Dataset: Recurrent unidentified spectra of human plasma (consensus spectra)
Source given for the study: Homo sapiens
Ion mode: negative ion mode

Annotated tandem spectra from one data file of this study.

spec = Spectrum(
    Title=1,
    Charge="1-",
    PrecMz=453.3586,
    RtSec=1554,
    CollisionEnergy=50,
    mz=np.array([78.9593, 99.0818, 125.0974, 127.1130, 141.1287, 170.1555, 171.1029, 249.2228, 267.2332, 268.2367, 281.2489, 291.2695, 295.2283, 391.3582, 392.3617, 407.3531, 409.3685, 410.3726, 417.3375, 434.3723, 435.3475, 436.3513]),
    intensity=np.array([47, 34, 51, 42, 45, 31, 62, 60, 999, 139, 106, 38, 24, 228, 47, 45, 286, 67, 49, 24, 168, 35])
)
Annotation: Likely formula C27H50O5 ([M-H]-, ion C27H49O5-). (p = 0.94)

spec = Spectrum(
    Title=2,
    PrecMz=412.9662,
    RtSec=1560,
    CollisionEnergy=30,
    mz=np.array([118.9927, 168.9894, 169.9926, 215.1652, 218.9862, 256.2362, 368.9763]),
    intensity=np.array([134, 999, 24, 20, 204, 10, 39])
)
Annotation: Not annotated.

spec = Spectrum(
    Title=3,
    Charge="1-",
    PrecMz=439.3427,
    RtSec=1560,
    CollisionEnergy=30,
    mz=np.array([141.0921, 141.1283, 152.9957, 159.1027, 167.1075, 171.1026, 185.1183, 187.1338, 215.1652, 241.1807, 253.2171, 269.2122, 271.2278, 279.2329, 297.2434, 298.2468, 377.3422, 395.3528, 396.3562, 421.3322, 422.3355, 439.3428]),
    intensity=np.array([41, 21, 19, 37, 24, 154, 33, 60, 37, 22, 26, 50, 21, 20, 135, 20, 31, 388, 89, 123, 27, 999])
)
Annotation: Assigned ions: 421.3322 C26H45O4-, 395.3528 C25H47O3-, 297.2434 C18H33O3-, 171.1026 C9H15O3-. Likely formula C26H48O5 ([M-H]-, ion C26H47O5-). (p = 0.97)

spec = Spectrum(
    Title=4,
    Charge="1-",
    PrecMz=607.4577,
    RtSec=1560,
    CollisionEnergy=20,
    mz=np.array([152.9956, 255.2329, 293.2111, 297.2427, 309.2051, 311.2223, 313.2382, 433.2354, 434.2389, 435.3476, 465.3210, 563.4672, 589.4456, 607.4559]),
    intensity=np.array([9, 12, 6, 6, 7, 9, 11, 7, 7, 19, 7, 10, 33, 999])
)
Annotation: Ion formula probably C36H63O7-. (p = 0.77).
Structure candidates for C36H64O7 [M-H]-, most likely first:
  CCCCCCCCCCC(O)C1CCC(C2CCC(C(O)CCCC(O)CCCCCCCC3=CC(C)OC3=O)O2)O1 (0.17)
  goniothalamicin formal, CCCCCCCCCCCCCCC(O)C1CCC(C2CCC(CCCCCC(O)CC3=CC(C)OC3=O)OCO2)O1 (0.11)
  CCCCCCCCCC(O)C1CCC(C(O)CCC(O)C2CCC(CCCCCCCCCC3=CC(C)OC3=O)O2)O1 (0.10)
  CCCCCCCCCCCCCCC(O)C1CCC(C2CCC(CCCCCC(O)CC3=CC(C)OC3=O)O2)OCO1 (0.10)
  arianacin formal, CCCCCCCCCCCCC(O)C1CCC(C2CCC(CCCCCCCC(O)CC3=CC(C)OC3=O)OCO2)O1 (0.09)
  not listed (0.43)

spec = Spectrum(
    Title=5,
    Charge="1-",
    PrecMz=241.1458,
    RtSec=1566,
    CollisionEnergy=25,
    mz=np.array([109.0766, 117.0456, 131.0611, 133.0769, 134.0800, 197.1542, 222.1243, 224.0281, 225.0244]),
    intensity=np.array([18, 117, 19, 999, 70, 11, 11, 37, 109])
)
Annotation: Fragment formulas: 133.0769 C8H9N2-, 117.0456 C7H5N2-. Ion formula probably C14H17N4-. (p = 0.75)

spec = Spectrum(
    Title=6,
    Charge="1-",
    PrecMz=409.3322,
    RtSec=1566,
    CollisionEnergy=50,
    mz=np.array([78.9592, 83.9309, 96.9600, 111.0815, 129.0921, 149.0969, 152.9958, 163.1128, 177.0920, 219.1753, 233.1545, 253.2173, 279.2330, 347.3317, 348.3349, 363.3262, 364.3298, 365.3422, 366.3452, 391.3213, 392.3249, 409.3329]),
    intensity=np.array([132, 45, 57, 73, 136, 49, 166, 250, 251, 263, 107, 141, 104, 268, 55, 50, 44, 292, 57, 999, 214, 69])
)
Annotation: Peaks explained: 391.3213 C25H43O3-, 365.3422 C24H45O2-, 347.3317 C24H43O-. The ion is C25H45O4-. (p = 0.99)

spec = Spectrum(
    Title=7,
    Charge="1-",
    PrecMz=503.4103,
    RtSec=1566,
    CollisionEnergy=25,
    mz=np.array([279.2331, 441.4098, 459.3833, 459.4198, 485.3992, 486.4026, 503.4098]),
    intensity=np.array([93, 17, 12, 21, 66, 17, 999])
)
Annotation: Likely formula C32H56O4 ([M-H]-, ion C32H55O4-). (p = 0.99).
Structure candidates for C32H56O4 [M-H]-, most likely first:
  CCCCCCC1C=CC(CCCCCCCC(=O)O)C(C=CCCCCCCCC(=O)O)C1CC (0.24)
  CCCC1C=CC(CCCCCCCCC(=O)O)C(C=CCCCCCCCCC(=O)O)C1CCC (0.16)
  not listed (0.60)

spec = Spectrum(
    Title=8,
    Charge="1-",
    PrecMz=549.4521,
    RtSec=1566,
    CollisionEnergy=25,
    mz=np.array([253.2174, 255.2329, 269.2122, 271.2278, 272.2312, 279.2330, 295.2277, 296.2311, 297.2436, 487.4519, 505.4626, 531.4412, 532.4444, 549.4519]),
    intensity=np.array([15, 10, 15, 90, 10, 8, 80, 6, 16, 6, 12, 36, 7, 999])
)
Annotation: Likely formula C34H62O5 ([M-H]-, ion C34H61O5-). Class: Fatty Acyls. (p = 0.99)

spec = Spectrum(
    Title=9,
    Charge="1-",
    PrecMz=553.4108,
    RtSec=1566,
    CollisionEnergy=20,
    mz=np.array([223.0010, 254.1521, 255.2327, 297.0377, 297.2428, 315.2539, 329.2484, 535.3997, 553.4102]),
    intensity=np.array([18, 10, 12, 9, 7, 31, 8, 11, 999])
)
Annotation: Likely formula C32H58O7 ([M-H]-, ion C32H57O7-). (p = 0.96)

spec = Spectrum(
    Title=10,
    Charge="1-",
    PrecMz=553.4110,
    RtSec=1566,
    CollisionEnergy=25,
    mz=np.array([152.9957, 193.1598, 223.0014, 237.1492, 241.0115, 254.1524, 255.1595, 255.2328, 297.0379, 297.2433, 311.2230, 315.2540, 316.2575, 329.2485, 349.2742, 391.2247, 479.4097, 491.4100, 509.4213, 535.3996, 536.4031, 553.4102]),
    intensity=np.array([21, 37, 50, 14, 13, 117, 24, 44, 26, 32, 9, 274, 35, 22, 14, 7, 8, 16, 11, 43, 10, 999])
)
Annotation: Likely formula C32H58O7 ([M-H]-, ion C32H57O7-). (p = 0.97)

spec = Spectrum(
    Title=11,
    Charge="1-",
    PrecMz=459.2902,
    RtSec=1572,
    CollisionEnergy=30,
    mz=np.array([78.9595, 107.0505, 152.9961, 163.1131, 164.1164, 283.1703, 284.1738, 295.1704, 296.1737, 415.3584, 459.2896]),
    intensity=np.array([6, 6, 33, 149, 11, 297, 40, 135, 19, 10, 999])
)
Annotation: Peaks explained: 295.1704 C20H23O2-, 283.1703 C19H23O2-, 163.1131 C11H15O-. The ion is C31H39O3-. (p = 1.00)

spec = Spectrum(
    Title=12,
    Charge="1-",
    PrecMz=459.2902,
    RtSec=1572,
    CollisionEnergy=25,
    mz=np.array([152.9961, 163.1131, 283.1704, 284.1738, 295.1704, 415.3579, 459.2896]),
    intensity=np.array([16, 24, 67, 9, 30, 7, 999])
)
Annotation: Fragments: 295.1704 C20H23O2-, 283.1704 C19H23O2-, 163.1131 C11H15O-. The ion is C31H39O3-. (p = 0.98)

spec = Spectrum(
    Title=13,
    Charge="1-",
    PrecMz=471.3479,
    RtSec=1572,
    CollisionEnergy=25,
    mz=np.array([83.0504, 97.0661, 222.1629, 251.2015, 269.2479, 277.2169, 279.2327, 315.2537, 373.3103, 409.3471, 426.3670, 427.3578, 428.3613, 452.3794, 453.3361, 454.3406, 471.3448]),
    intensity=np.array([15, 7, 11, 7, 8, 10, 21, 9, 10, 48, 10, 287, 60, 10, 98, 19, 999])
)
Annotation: Likely formula C30H48O4 ([M-H]-, ion C30H47O4-). (p = 0.96)

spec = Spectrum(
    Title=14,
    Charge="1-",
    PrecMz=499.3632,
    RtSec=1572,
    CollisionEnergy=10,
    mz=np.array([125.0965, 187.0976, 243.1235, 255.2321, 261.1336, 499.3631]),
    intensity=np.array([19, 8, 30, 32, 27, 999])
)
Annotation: Peaks explained: 261.1336 C12H21O6-, 255.2321 C16H31O2-, 243.1235 C12H19O5-, 125.0965 C8H13O-. The ion is C28H51O7-. (p = 1.00)

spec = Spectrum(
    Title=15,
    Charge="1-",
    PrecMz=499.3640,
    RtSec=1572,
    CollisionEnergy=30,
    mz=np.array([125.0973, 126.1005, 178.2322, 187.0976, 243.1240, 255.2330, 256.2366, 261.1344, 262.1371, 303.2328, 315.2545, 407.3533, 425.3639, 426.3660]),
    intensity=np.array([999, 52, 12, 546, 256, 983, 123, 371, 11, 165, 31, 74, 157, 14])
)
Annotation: The ion is C28H51O7-. (p = 1.00)

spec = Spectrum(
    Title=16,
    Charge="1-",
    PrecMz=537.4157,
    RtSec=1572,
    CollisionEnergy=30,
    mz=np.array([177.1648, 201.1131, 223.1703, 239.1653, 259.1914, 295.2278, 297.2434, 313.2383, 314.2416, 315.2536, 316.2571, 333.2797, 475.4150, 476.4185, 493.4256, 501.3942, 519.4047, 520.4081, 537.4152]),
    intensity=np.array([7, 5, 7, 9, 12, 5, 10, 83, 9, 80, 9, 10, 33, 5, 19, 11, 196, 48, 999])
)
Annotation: Ion C32H57O6-; neutral C32H58O6, RDBE 4; structure open.

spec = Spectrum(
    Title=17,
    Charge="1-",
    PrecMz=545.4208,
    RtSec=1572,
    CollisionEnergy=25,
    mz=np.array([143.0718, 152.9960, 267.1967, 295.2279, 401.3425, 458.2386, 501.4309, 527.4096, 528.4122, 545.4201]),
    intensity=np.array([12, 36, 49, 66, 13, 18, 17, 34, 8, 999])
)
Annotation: Likely formula C34H58O5 ([M-H]-, ion C34H57O5-). (p = 0.92)

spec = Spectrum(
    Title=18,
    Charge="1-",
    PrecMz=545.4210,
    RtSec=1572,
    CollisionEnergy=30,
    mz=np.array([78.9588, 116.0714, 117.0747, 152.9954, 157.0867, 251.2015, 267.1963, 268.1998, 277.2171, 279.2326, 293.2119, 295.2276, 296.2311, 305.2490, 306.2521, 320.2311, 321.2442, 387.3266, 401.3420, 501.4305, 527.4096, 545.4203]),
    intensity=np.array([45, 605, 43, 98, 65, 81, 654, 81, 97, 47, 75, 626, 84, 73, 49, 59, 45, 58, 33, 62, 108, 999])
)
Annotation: Main product ions: 527.4096 C34H55O4-, 295.2276 C18H31O3-, 293.2119 C18H29O3-, 277.2171 C18H29O2-, 267.1963 C16H27O3-, 251.2015 C16H27O2-. The ion is C34H57O5-. (p = 0.95)

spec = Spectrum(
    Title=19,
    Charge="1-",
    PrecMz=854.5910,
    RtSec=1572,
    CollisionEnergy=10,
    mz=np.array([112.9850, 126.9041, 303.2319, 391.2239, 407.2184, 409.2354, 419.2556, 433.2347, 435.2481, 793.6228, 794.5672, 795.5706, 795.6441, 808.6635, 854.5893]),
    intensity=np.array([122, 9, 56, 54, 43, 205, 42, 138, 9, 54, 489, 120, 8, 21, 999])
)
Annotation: Likely formula C46H84NO8P ([M+HCOO]-, ion C47H85NO10P-). Class: Glycerophospholipids. (p = 0.98)

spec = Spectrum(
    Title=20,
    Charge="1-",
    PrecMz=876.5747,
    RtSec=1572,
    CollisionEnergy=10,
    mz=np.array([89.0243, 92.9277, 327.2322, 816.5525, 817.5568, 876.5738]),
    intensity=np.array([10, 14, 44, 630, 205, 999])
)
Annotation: The ion is C47H84NNaO10P-. Another ion of the same compound would help confirm this. (p = 0.92)

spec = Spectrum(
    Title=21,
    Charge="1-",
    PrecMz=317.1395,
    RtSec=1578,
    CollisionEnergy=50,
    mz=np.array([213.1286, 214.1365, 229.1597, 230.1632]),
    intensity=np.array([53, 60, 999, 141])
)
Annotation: Likely formula C18H22O5 ([M-H]-, ion C18H21O5-). (p = 0.99)

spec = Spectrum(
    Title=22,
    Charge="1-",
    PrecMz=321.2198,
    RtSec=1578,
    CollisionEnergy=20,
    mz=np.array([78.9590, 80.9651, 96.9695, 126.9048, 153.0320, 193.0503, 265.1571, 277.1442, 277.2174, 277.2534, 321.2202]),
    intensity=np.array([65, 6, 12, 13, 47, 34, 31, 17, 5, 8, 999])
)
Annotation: Likely formula C16H35O4P ([M-H]-, ion C16H34O4P-). Class: Organic phosphoric acids and derivatives. (p = 0.96).
Structure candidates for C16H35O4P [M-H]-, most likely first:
  butyl dodecyl hydrogen phosphate, CCCCCCCCCCCCOP(=O)(O)OCCCC (0.35)
  not listed (0.65)

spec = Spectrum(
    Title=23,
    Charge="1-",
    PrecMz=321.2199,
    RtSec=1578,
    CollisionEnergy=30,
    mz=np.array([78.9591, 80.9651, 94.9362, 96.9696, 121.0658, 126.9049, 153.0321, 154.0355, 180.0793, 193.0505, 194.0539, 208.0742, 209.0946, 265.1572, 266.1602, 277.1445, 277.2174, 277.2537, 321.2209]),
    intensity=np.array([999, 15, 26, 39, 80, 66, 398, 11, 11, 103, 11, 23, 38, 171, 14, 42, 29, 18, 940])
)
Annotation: Likely formula C16H35O4P ([M-H]-, ion C16H34O4P-). (p = 0.98).
Structure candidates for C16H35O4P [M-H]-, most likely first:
  butyl dodecyl hydrogen phosphate, CCCCCCCCCCCCOP(=O)(O)OCCCC (0.35)
  not listed (0.65)

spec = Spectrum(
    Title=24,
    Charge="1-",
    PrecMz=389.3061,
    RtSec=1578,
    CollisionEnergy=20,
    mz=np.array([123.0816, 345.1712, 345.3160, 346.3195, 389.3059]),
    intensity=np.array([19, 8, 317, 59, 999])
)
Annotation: Fragments: 345.3160 C24H41O-, 123.0816 C8H11O-. Likely formula C25H42O3 ([M-H]-, ion C25H41O3-). (p = 0.90).
Structure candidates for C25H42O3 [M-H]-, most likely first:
  (2,3,4-trihexylphenyl) hydrogen carbonate, CCCCCCc1ccc(OC(=O)O)c(CCCCCC)c1CCCCCC (0.09)
  (4-octyl-2,3-dipentylphenyl) hydrogen carbonate, CCCCCCCCc1ccc(OC(=O)O)c(CCCCC)c1CCCCC (0.08)
  2-hydroxy-3,5-bis(7-methyloctyl)benzoic acid, CC(C)CCCCCCc1cc(CCCCCCC(C)C)c(O)c(C(=O)O)c1 (0.08)
  (2,3,4-tributyl-5-hexylphenyl) hydrogen carbonate, CCCCCCc1cc(OC(=O)O)c(CCCC)c(CCCC)c1CCCC (0.07)
  not listed (0.68)

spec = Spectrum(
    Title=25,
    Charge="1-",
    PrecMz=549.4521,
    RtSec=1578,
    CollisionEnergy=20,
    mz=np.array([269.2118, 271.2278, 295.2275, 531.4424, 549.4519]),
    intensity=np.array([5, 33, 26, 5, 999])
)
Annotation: The ion is C34H61O5-. (p = 1.00)
